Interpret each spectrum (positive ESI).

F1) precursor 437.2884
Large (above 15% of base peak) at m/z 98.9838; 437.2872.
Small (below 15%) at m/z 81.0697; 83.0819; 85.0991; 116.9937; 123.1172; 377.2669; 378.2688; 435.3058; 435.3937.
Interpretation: Likely formula C23H42O6 ([M+Na]+, ion C23H42NaO6+). (p = 0.95). Retention 397 s.
Ranked candidates for C23H42O6 [M+Na]+: CCCCCCCCCCCCCCC(OC(C)=O)C(COC(C)=O)OC(C)=O (in silico) 0.07; methyl 9,10-diacetyloxyoctadecanoate, CCCCCCCCC(OC(C)=O)C(CCCCCCCC(=O)OC)OC(C)=O 0.05; CCCCCCCCCCCCCC(CC(COC(C)=O)OC(C)=O)OC(C)=O (in silico) 0.03; something else 0.85
Annotated peaks: 377.2669: C23H37O4+ loss of H5NaO2; 437.2872: C23H42NaO6+ precursor

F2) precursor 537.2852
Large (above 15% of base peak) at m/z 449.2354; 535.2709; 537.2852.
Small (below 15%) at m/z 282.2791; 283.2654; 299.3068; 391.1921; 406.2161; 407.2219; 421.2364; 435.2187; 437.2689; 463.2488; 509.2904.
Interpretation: Unassigned. Retention 419 s.

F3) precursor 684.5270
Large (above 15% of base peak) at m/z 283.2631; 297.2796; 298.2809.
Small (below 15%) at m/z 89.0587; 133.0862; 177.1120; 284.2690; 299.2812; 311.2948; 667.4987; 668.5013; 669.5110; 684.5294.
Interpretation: No confident match or formula. Retention 430 s.

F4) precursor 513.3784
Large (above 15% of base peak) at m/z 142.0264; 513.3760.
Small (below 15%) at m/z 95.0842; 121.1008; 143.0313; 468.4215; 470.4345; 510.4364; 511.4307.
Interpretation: Not annotated. Retention 435 s.

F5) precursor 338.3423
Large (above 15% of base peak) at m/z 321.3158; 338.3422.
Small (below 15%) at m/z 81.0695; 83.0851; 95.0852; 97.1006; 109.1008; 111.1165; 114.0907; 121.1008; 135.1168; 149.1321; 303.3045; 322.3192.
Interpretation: C22H43NO, seen as [M+H]+: FA 22:1 amide. The chain is known only by its carbons and double bonds. Class: fatty acid amide. Retention 471 s.
Annotated peaks: 81.0695: C6H9+; 83.0851: C6H11+; 95.0852: C7H11+; 97.1006: C7H13+; 109.1008: C8H13+; 111.1165: C8H15+; 114.0907: C6H12NO+; 121.1008: C9H13+; 135.1168: C10H15+; 149.1321: C11H17+; 303.3045: C22H39+ loss of H2O + NH3; 338.3422: C22H44NO+ precursor

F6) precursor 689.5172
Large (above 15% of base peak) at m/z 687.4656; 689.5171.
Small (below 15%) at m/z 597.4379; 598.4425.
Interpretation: Not annotated. Retention 475 s.

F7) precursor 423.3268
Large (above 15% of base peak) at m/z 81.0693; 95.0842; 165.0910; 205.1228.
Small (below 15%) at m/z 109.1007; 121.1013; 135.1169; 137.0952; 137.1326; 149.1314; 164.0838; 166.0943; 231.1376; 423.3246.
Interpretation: Composition C29H43O2+; not identified further. Class: Prenol lipids. (p = 1.00). Retention 491 s.
Ranked candidates: Vatiquinone, CC(C)=CCCC(C)=CCCC(C)=CCCC(C)(O)CCC1=C(C)C(=O)C(C)=C(C)C1=O as [M+H-H2O]+ 0.30; CC(C)=CCCC(C)=CC=CC(C)=CCCC1(C)CCc2c(C)c(O)c(C)c(C)c2O1 as [M+H]+ 0.10; something else 0.60
Annotated peaks: 81.0693: C6H9+; 109.1007: C8H13+; 121.1013: C9H13+; 135.1169: C10H15+; 137.0952: C9H13O+; 137.1326: C10H17+; 149.1314: C11H17+; 165.0910: C10H13O2+; 205.1228: C13H17O2+; 231.1376: C15H19O2+; 423.3246: C29H43O2+ precursor

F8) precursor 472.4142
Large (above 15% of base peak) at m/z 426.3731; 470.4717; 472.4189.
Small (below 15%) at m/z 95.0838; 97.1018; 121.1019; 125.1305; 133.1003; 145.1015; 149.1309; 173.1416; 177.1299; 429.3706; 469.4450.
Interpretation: No confident match or formula. Retention 499 s.

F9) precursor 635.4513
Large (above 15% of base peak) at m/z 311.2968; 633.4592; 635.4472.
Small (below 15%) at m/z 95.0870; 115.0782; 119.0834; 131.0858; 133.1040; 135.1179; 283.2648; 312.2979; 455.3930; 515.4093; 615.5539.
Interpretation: No confident match or formula. Retention 501 s.

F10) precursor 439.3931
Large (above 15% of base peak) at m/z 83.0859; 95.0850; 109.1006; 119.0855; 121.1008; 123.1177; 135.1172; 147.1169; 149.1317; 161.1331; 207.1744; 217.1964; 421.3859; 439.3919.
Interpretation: Composition C31H51O+; not identified further. Class: Prenol lipids. (p = 1.00). Retention 504 s.
Annotated peaks: 83.0859: C6H11+; 95.0850: C7H11+; 109.1006: C8H13+; 119.0855: C9H11+; 121.1008: C9H13+; 135.1172: C10H15+; 147.1169: C11H15+; 149.1317: C11H17+; 161.1331: C12H17+; 207.1744: C14H23O+; 439.3919: C31H51O+ precursor

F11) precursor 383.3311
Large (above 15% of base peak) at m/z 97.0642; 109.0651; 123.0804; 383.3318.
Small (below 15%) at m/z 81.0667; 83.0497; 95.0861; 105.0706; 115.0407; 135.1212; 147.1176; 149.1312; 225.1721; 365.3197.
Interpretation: Composition C27H43O+; not identified further. Class: Steroids and steroid derivatives. (p = 0.96). Retention 504 s.
Ranked candidates for C27H42O [M+H]+: CCCCC=CC(C)C1CCC2C3CCC4=CC(=O)CCC4(C)C3CCC12C 0.10; CCC(C)C=CC(C)C1CCC2C3CCC4=CC(=O)CCC4(C)C3CCC12C 0.08; CC(C)CCCC(C)C1CCC2C3=CCC4=CC(=O)CCC4(C)C3CCC21C 0.06; CC(C)CC=CC(C)C1CCC2C3CCC4=CC(=O)CCC4(C)C3CCC12C 0.04; CC(C)CCCC(C)C1=CCC2C3CCC4=CC(=O)CCC4(C)C3CCC12C 0.04; something else 0.68
Annotated peaks: 83.0497: C5H7O+; 95.0861: C7H11+; 97.0642: C6H9O+; 105.0706: C8H9+; 109.0651: C7H9O+; 123.0804: C8H11O+; 149.1312: C11H17+; 365.3197: C27H41+ loss of H2O; 383.3318: C27H43O+ precursor

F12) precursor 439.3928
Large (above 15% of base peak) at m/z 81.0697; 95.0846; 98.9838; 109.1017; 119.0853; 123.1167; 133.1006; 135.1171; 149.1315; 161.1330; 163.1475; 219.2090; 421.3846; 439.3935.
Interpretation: Composition C31H51O+; not identified further. Class: Prenol lipids. (p = 1.00). Retention 506 s.
Annotated peaks: 81.0697: C6H9+; 95.0846: C7H11+; 109.1017: C8H13+; 119.0853: C9H11+; 123.1167: C9H15+; 133.1006: C10H13+; 135.1171: C10H15+; 149.1315: C11H17+; 161.1330: C12H17+; 163.1475: C12H19+; 439.3935: C31H51O+ precursor

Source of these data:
Species: Homo sapiens
Instrument: maXis
Study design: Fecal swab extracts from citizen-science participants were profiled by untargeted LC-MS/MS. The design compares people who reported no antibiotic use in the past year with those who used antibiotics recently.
Material: feces (swab extract)
Extract: 90% ethanol
Method: RP C18 LC-MS/MS positive, maXis qTOF
Project: AMG 500 antibiotics 09222016
Tags: Fecal, American Gut, antibiotic
MassIVE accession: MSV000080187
